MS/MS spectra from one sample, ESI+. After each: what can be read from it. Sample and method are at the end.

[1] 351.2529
191.1792   999 C14H23+
121.1011   838
135.1167   648
93.0698   383 C7H9+
81.0700   363 C6H9+
95.0855   348 C7H11+
109.1011   317 C8H13+
103.0389   280 C4H7O3+
79.0543   272 C6H7+
273.2213   253 C19H29O+ (C2H6O3 lost)
113.0597   233 C6H9O2+
255.2106   230 C19H27+ (C2H8O4 lost)
107.0854   226 C8H11+
95.0491   184 C6H7O+
Call: Likely formula C21H34O4 ([M+H]+, ion C21H35O4+). (p = 0.78). tR 437 s.

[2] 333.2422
91.0541   999 C7H7+
240.2683   273
119.0854   254 C9H11+
92.0574   141
191.1789   115 C14H23+
241.2717   113
121.1009   95
81.0699   90 C6H9+
255.2108   89 C19H27+ (C2H6O3 lost)
333.2438   84 C21H33O3+ precursor
217.1951   79 C16H25+
85.0283   76 C4H5O2+
135.1165   72
95.0491   71 C6H7O+
Call: The ion is C21H33O3+. (p = 1.00). tR 438 s.

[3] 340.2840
340.2845   999 C20H38NO3+ precursor
298.2736   194 C18H36NO2+ (C2H2O lost)
280.2634   165 C18H34NO+ (C2H4O2 lost)
95.0855   161 C7H11+
83.0856   151 C6H11+
81.0700   141 C6H9+
97.1010   124 C7H13+
142.1589   107 C9H20N+
109.1010   103 C8H13+
154.1223   63 C9H16NO+
263.2368   58 C18H31O+ (C2H7NO2 lost)
172.1329   52 C9H18NO2+
93.0697   51 C7H9+
107.0853   48 C8H11+
Call: The ion is C20H38NO3+. (p = 1.00). tR 438 s.

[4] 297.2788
87.0441   999 C4H7O2+
81.0700   706 C6H9+
95.0854   674 C7H11+
121.1010   666
297.2784   582 C19H37O2+ precursor
93.0699   481 C7H9+
135.1166   454
79.0543   410 C6H7+
109.1011   377 C8H13+
107.0854   340 C8H11+
83.0856   332 C6H11+
97.1011   235 C7H13+
261.2575   199 C19H33+ (2 H2O lost)
279.2678   165 C19H35O+ (H2O lost)
Call: Likely formula C19H36O2 ([M+H]+, ion C19H37O2+). (p = 0.78). tR 439 s.

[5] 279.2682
121.1010   999
95.0854   936 C7H11+
81.0700   833 C6H9+
279.2676   793 C19H35O+ precursor
135.1166   635
93.0698   619 C7H9+
109.1011   497 C8H13+
79.0544   467 C6H7+
261.2579   425 C19H33+ (H2O lost)
107.0855   415 C8H11+
83.0856   340 C6H11+
97.0647   291 C6H9O+
149.1323   269 C11H17+
97.1011   240 C7H13+
Call: The ion is C19H35O+. (p = 1.00). tR 441 s.

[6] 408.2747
390.2631   999 C23H36NO4+ (H2O lost)
136.0391   604 C7H6NO2+
152.0340   561 C7H6NO3+
154.0499   493 C7H8NO3+
83.0856   144 C6H11+
108.0443   132 C6H6NO+
180.0291   114 C8H6NO4+
112.9996   103
95.0854   102 C7H11+
408.2761   100 C23H38NO5+ precursor
97.1012   96 C7H13+
81.0699   95 C6H9+
169.0255   92
121.1011   89
Call: The ion is C23H38NO5+. Class: Benzene and substituted derivatives. (p = 1.00). tR 441 s.

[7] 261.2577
121.1011   999
261.2574   732 C19H33+ precursor
135.1166   576
93.0698   560 C7H9+
79.0543   425 C6H7+
107.0854   410 C8H11+
81.0700   322 C6H9+
95.0854   283 C7H11+
149.1323   176 C11H17+
109.1011   148 C8H13+
83.0855   78 C6H11+
91.0541   70 C7H7+
123.1165   53
163.1481   46 C12H19+ (C7H14 lost)
Call: The ion is C19H33+. (p = 1.00). tR 441 s.

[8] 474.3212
196.0602   999 C9H10NO4+
178.0497   425 C9H8NO3+
134.0599   143 C8H8NO+
132.0443   79 C8H6NO+
160.0391   63 C9H6NO2+
153.0419   53
Call: Level 4: C28H44NO5+. tR 441 s.

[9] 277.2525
277.2523   999 C19H33O+ precursor
81.0700   637 C6H9+
95.0854   574 C7H11+
259.2418   540 C19H31+ (H2O lost)
133.1010   399
121.1011   398
93.0698   375 C7H9+
91.0541   323 C7H7+
119.0855   288 C9H11+
105.0698   284 C8H9+
147.1167   277
109.1011   273 C8H13+
135.1166   257
79.0543   242 C6H7+
Call: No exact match. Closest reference: FA 18:2 ([M+H-H2O]+ 263.2369), shifted by +14.0157 (+CH2). That gives C19H33O+. Likely change: one more CH2 (methylated form or homolog). Treat the relationship as a lead only. tR 443 s.

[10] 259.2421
259.2417   999 C19H31+ precursor
133.1010   361
121.1011   304
95.0855   286 C7H11+
93.0698   260 C7H9+
91.0541   257 C7H7+
81.0699   250 C6H9+
161.1323   239 C12H17+ (C7H14 lost)
105.0698   230 C8H9+
147.1165   224
119.0854   218 C9H11+
175.1479   182 C13H19+ (C6H12 lost)
107.0854   171 C8H11+
79.0543   171 C6H7+
Call: The ion is C19H31+. (p = 1.00). tR 443 s.

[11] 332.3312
332.3307   999 C23H42N+ precursor
91.0542   737 C7H7+
240.2681   258 C16H34N+ (C7H8 lost)
119.0854   214 C9H11+
212.2368   18
Call: The ion is C23H42N+. Class: Benzene and substituted derivatives. (p = 1.00). tR 443 s.

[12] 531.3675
93.0698   999 C7H9+
79.0543   890 C6H7+
513.3565   762 C32H49O5+ (H2O lost)
307.2263   718 C19H31O3+
81.0699   641 C6H9+
91.0541   513 C7H7+
95.0854   451 C7H11+
105.0698   413 C8H9+
147.1167   407
121.1011   366
107.0854   363 C8H11+
281.1741   311 C16H25O4+
119.0855   300 C9H11+
95.0491   271 C6H7O+
Call: The ion is C32H51O6+. (p = 0.94). tR 444 s.

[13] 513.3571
93.0698   999 C7H9+
79.0543   989 C6H7+
513.3572   791 C32H49O5+ precursor
91.0541   585 C7H7+
81.0699   466 C6H9+
105.0698   416 C8H9+
147.1166   359
121.1011   347
119.0855   330 C9H11+
95.0855   302 C7H11+
171.1166   269 C13H15+
207.1379   235 C13H19O2+
107.0854   225 C8H11+
95.0492   219 C6H7O+
Call: The ion is C32H49O5+. (p = 0.99) Co-elutes with scan 12, which gives this ion as a fragment: possibly formed in the source. tR 445 s.

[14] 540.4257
340.3207   999 C21H42NO2+
283.2628   748 C18H35O2+
540.4246   731 C31H58NO6+ precursor
102.0913   592 C5H12NO+
123.1168   383
81.0700   241 C6H9+
84.0808   139 C5H10N+
95.0855   68 C7H11+
256.2635   58 C16H34NO+
311.2950   49 C20H39O2+
366.3380   38
71.0858   36
83.0854   32
284.2950   31
Call: The ion is C31H58NO6+. Class: Fatty Acyls. (p = 0.99). tR 446 s.

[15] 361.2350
361.2346   999 C20H34NaO4+ precursor
95.0856   496 C7H11+
119.0853   445 C9H11+
81.0699   435 C6H9+
343.2630   378
109.1011   234 C8H13+
79.0542   207 C6H7+
91.0542   176 C7H7+
129.0181   175 C5H5O4+
93.0698   166 C7H9+
121.1012   152
135.1168   138
107.0852   137 C8H11+
123.1167   127
Call: The ion is C20H34NaO4+. Another ion of the same compound would help confirm this. (p = 0.96). tR 448 s.

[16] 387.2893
387.2890   999 C25H39O3+ precursor
295.2417   775 C22H31+ (C3H8O3 lost)
81.0700   421 C6H9+
165.0908   350
131.0854   330 C10H11+
95.0855   307 C7H11+
121.1011   287
105.0698   281 C8H9+
119.0855   257 C9H11+
145.1012   250 C11H13+
93.0697   247 C7H9+
133.1010   247
91.0541   240 C7H7+
171.1166   232 C13H15+
Call: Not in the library, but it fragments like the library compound (CC1=CC(=O)C(=O)C(C)CC(CO)C(C)CC2C=C(C)C2CC1) offset by +68.0626 = +C5H8. Likely C25H38O3, observed as [M+H]+. The scaffold is a hypothesis. tR 449 s.

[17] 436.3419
91.0542   999 C7H7+
131.0853   779 C10H11+
93.0697   767 C7H9+
119.0854   611 C9H11+
105.0698   610 C8H9+
81.0699   603 C6H9+
95.0855   599 C7H11+
117.0696   596 C9H9+
79.0543   574 C6H7+
145.1010   490 C11H13+
129.0697   419 C10H9+
133.1009   390
171.1169   388 C13H15+
107.0855   375 C8H11+
Call: The ion is C26H46NO4+. (p = 0.99). tR 449 s.

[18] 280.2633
280.2631   999 C18H34NO+ precursor
95.0854   851 C7H11+
81.0700   844 C6H9+
263.2366   792 C18H31O+ (NH3 lost)
245.2261   668 C18H29+ (H2O + NH3 lost)
109.1011   542 C8H13+
83.0856   513 C6H11+
97.1011   350 C7H13+
121.1011   253
123.1167   249
93.0699   223 C7H9+
133.1010   219
147.1166   215
107.0853   187 C8H11+
Call: The ion is C18H34NO+. Class: Fatty Acyls. (p = 0.99). tR 450 s.

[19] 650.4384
184.0731   999 C5H15NO4P+
86.0964   210 C5H12N+
124.9996   123 C2H6O4P+
650.4363   65 C33H65NO9P+ precursor
104.1068   22
Call: [M]+ of PC 25:1;O, C33H65NO9P. (p = 0.99). tR 450 s.

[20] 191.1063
191.1063   999 C12H15O2+ precursor
135.0802   254 C9H11O+ (C3H4O lost)
163.1115   151 C11H15O+ (CO lost)
176.0830   140 C11H12O2+•
173.0958   136 C12H13O+ (H2O lost)
145.1010   86 C11H13+ (CH2O2 lost)
144.9822   45
111.0440   45 C6H7O2+ (C6H8 lost)
126.9718   37
121.1009   34
107.0856   32 C8H11+ (C4H4O2 lost)
158.0724   31 C11H10O+•
135.1161   30
93.0697   29 C7H9+ (C5H6O2 lost)
Call: The ion is C12H15O2+. (p = 1.00). tR 452 s.

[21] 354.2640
133.1010   999
151.1116   986 C10H15O+
109.1010   501 C8H13+
107.0854   317 C8H11+
81.0699   292 C6H9+
197.1533   276 C12H21O2+
91.0541   268 C7H7+
93.0697   263 C7H9+
123.1169   253
83.0492   244 C5H7O+
105.0698   243 C8H9+
179.1058   179 C11H15O2+
308.9002   164
79.0544   114 C6H7+
Call: The ion is C20H36NO4+. Class: Fatty Acyls. (p = 1.00). tR 460 s.

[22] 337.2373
81.0700   999 C6H9+
95.0855   697 C7H11+
93.0699   641 C7H9+
133.1010   632
291.1953   631 C18H27O3+ (C2H6O lost)
109.1010   527 C8H13+
107.0854   483 C8H11+
79.0543   452 C6H7+
151.1115   438 C10H15O+
91.0542   420 C7H7+
121.1011   341
83.0492   336 C5H7O+
105.0698   327 C8H9+
273.1841   321 C18H25O2+ (C2H8O2 lost)
Call: The ion is C20H33O4+. (p = 1.00). tR 460 s.

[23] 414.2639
95.0854   999 C7H11+
81.0700   882 C6H9+
136.0390   864 C7H6NO2+
261.2213   745 C18H29O+
109.1011   614 C8H13+
154.0497   583 C7H8NO3+
414.2641   485 C25H36NO4+ precursor
107.0855   442 C8H11+
93.0700   415 C7H9+
121.1012   343
119.0855   313 C9H11+
123.1168   271
135.1162   265
243.2104   226 C18H27+
Call: Level 3: related to the [M+H]+ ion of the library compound, CC(Nc1cc(C(=O)O)ccc1O)C1CCC2C3CCC4CC(O)CCC4(C)C3CCC12C, with -C3H6 (-42.0470 Da). So [M+H]+ of C25H35NO4. The formula is firmer than the structure. tR 463 s.

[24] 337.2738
337.2736   999 C21H37O3+ precursor
83.0492   820 C5H7O+
81.0700   791 C6H9+
95.0854   770 C7H11+
93.0698   397 C7H9+
121.1011   336
109.1012   325 C8H13+
107.0854   295 C8H11+
83.0856   293 C6H11+
79.0544   286 C6H7+
135.1168   227
91.0541   183 C7H7+
105.0698   165 C8H9+
123.1165   159
Call: Level 3: related to FA 20:2, with +CO (+27.9949 Da). So [M+H]+ of C21H36O3. Treat the relationship as a lead only. tR 464 s.

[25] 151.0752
151.0751   999 C9H11O2+ precursor
123.0802   318 C8H11O+ (CO lost)
95.0854   234 C7H11+ (C2O2 lost)
87.0040   102
105.0698   50 C8H9+ (CH2O2 lost)
93.0698   32 C7H9+ (C2H2O2 lost)
81.0700   28 C6H9+ (C3H2O2 lost)
113.9635   27
108.0567   23
128.0188   18
131.9737   17
88.0040   15
96.0092   15
79.0542   13 C6H7+ (C3H4O2 lost)
Call: The ion is C9H11O2+. (p = 1.00). tR 464 s.

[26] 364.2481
364.2480   999 C21H34NO4+ precursor
136.0392   700 C7H6NO2+
108.0443   155 C6H6NO+
154.0498   124 C7H8NO3+
346.2375   118 C21H32NO3+ (H2O lost)
95.0855   94 C7H11+
71.0858   89 C5H11+
110.0600   85 C6H8NO+
81.0700   61 C6H9+
85.1013   59 C6H13+
109.1011   47 C8H13+
138.0546   35 C7H8NO2+
80.0496   30 C5H6N+
211.2056   28
Call: The ion is C21H34NO4+. Class: Benzene and substituted derivatives. (p = 1.00). tR 465 s.

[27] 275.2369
275.2367   999 C19H31O+ precursor
81.0336   776 C5H5O+
81.0700   400 C6H9+
95.0854   371 C7H11+
93.0698   265 C7H9+
121.1009   241
91.0541   236 C7H7+
119.0854   209 C9H11+
79.0544   198 C6H7+
105.0698   193 C8H9+
83.0855   190 C6H11+
133.1010   182
107.0854   168 C8H11+
135.1168   160
Call: The ion is C19H31O+. (p = 1.00). tR 466 s.

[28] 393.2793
119.0854   999 C9H11+
105.0698   878 C8H9+
145.1009   872 C11H13+
93.0698   815 C7H9+
95.0490   747 C6H7O+
133.1010   705
159.1166   638 C12H15+
81.0700   637 C6H9+
95.0855   581 C7H11+
157.1011   568 C12H13+
131.0853   541 C10H11+
107.0854   538 C8H11+
121.1010   436
91.0542   419 C7H7+
Call: Likely formula C27H36O2 ([M+H]+, ion C27H37O2+). Class: Prenol lipids. (p = 0.75). tR 467 s.
Candidates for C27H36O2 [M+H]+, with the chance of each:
3-hydroxy-10'-apo-alpha-carotenal, CC(C=CC=O)=CC=CC=C(C)C=CC=C(C)C=CC1C(C)=CC(O)CC1(C)C: 0.21
other: 0.79

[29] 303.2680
303.2679   999 C21H35O+ precursor
81.0699   584 C6H9+
95.0854   559 C7H11+
121.1010   494
81.0335   395
93.0698   374 C7H9+
133.1010   370
119.0853   345 C9H11+
109.1011   330 C8H13+
91.0541   326 C7H7+
285.2573   318 C21H33+ (H2O lost)
135.1167   305
107.0854   298 C8H11+
79.0543   273 C6H7+
Call: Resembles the [M+H-H2O]+ spectrum of FA 20:3 (m/z 289.2526); the precursor differs by +CH2. That gives C21H35O+. Most simply one more CH2 (methylated form or homolog), position undetermined. The formula is firmer than the structure. tR 469 s.

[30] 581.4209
581.4189   999 C37H57O5+ precursor
93.0698   815 C7H9+
79.0543   713 C6H7+
145.1010   558 C11H13+
105.0697   520 C8H9+
91.0541   506 C7H7+
275.2010   505 C18H27O2+
81.0698   482 C6H9+
107.0853   435 C8H11+
95.0855   433 C7H11+
121.1011   383
119.0851   378 C9H11+
133.1007   326
159.1170   285 C12H15+
Call: The ion is best explained as C37H57O5+. tR 473 s.

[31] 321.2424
219.1741   999 C15H23O+
275.2002   256 C18H27O2+ (C2H6O lost)
81.0699   220 C6H9+
93.0698   212 C7H9+
119.0853   204 C9H11+
91.0541   194 C7H7+
95.0854   191 C7H11+
79.0543   179 C6H7+
105.0698   174 C8H9+
107.0854   172 C8H11+
133.1010   140
131.0853   135 C10H11+
145.1009   102 C11H13+
121.1009   102
Call: The ion is C20H33O3+. (p = 1.00). tR 473 s.

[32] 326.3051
326.3049   999 C20H40NO2+ precursor
309.2778   323 C20H37O2+ (NH3 lost)
83.0856   198 C6H11+
81.0700   191 C6H9+
308.2941   190 C20H38NO+ (H2O lost)
95.0854   174 C7H11+
97.1010   132 C7H13+
121.1009   125
109.1009   106 C8H13+
93.0699   98 C7H9+
107.0854   84 C8H11+
186.2210   78 C12H28N+
135.1166   78
79.0542   53 C6H7+
Call: [M+H]+ of NAE 18:1, C20H39NO2. (p = 0.98). tR 473 s.

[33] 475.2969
251.0465   999 C12H12O4P+
363.1716   821 C20H28O4P+
307.1089   507 C16H20O4P+
419.2339   169 C24H36O4P+ (C4H8 lost)
Call: Likely formula C28H43O4P ([M+H]+, ion C28H44O4P+). Class: Organic phosphoric acids and derivatives. (p = 0.99). tR 476 s.
Candidates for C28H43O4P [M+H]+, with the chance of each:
bis(2,4-ditert-butylphenyl) hydrogen phosphate, CC(C)(C)c1ccc(OP(=O)(O)Oc2ccc(C(C)(C)C)cc2C(C)(C)C)c(C(C)(C)C)c1: 0.36
other: 0.64

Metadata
Listed for the study as a whole: Homo sapiens, Solanum lycopersicum
Acquired on: Q Exactive
This injection: material: mixture of extracts; method: C18-RTshift chromatography, positive mode, Q Exactive; extract: 70/30 methanol/water, SPE; group: mixture percent fecal 1_fecal 2_tomato_serum: 25_0_75_0
Study: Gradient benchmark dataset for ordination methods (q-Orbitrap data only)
